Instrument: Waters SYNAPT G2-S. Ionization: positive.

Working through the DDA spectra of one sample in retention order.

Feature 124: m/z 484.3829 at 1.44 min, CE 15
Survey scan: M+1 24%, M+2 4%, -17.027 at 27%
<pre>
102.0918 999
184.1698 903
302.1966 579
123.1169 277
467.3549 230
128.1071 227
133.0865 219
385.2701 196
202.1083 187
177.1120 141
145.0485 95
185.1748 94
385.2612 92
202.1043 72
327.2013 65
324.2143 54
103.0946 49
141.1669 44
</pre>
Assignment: The ion is C24H54NO8+. Likely class: Organooxygen compounds. Confidence 0.93.

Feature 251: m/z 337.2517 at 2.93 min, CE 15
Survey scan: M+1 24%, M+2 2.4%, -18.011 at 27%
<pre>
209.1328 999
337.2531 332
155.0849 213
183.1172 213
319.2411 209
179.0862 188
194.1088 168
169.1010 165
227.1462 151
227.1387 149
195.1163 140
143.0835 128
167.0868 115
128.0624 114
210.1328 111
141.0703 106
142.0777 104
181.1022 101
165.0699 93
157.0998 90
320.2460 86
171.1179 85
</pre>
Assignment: Best ion formula, uncertain: C24H33O+. Possibly formed in the source. Confidence 0.79.

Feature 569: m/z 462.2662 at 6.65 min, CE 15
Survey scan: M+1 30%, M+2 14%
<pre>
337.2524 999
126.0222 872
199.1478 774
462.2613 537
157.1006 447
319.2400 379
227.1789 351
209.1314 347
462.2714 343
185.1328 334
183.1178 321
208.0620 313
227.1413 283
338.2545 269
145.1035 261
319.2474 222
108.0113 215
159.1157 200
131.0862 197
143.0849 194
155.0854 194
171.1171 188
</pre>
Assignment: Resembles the [M+H-H2O]+ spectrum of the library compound (CC(CCC(=O)NCCS(=O)(=O)O)C1CCC2C3CCC4CCCCC4(C)C3CC(O)C12C, m/z 466.2986); the precursor differs by -H4. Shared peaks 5, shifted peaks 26. Ion formula C26H40NO4S+. Treat the relationship as a lead only.

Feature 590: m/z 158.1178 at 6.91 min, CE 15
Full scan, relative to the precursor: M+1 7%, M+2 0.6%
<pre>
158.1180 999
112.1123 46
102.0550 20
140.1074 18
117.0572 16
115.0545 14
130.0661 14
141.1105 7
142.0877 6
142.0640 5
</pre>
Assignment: The ion is C8H16NO2+. Confidence 0.91.

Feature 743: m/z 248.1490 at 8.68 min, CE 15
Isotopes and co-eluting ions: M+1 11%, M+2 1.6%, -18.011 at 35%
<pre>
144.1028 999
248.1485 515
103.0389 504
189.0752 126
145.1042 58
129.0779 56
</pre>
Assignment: Likely formula C11H21NO5 ([M+H]+, ion C11H22NO5+). Confidence 0.75.

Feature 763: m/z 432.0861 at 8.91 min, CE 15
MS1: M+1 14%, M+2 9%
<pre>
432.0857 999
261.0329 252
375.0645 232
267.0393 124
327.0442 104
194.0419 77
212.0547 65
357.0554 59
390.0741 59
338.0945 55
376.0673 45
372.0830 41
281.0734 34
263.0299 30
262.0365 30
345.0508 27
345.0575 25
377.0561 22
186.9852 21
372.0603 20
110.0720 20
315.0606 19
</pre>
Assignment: Likely formula C14H23N3O7S2 ([M+Na]+, ion C14H23N3NaO7S2+). Confidence 0.92.
Candidates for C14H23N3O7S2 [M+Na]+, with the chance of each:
CCSSCC(NC(=O)CCC(NC(C)=O)C(=O)O)C(=O)NCC(=O)O (in silico) 20%
none of these 80%

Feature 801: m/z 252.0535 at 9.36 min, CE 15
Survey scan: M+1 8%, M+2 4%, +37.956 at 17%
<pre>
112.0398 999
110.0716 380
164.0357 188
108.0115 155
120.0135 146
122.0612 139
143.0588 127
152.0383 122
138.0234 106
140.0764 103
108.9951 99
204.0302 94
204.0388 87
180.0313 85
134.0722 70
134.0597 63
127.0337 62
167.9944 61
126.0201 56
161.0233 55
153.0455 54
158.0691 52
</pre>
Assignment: The ion is C8H14NO6S+. Another ion of the same compound would help confirm this. Confidence 0.95.

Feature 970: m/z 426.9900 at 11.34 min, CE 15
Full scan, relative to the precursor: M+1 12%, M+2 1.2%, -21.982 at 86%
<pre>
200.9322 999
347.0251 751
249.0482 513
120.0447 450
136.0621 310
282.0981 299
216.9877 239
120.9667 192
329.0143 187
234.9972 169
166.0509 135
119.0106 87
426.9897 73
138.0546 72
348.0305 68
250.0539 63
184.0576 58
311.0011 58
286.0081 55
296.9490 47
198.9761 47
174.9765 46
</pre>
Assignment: [M+Na]+ of C9H14N2O12P2. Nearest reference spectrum Uridine 5'-diphosphate, O=c1nc(O)ccn1C1OC(COP(=O)(O)OP(=O)(O)O)C(O)C1O; the fit is partial, so an isomer is as likely. Class: Nucleosides, nucleotides, and analogues > Pyrimidine nucleotides.

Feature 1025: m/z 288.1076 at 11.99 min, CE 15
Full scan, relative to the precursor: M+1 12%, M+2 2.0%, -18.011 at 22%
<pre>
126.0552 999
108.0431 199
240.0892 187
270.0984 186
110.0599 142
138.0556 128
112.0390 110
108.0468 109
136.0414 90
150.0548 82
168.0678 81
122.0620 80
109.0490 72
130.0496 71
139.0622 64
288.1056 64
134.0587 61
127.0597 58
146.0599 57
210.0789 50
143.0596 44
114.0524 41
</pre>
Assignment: The ion is C12H18NO7+. Confidence 0.99.

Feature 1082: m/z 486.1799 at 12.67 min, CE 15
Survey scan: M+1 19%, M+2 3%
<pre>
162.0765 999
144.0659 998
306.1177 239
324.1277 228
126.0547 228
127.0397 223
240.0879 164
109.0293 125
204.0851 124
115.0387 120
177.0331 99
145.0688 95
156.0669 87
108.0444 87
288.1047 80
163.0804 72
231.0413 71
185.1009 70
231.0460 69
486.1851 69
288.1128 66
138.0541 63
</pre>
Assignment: The ion is C18H32NO14+. Confidence 0.98.

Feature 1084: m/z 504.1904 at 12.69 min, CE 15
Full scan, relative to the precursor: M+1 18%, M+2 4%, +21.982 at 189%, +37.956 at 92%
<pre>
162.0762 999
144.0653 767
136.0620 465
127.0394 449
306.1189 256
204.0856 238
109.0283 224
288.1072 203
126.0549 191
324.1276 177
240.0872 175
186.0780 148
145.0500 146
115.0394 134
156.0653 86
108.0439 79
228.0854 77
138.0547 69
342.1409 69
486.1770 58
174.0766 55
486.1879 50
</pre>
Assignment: The ion is C18H34NO15+. Another ion of the same compound would help confirm this. Confidence 0.95.
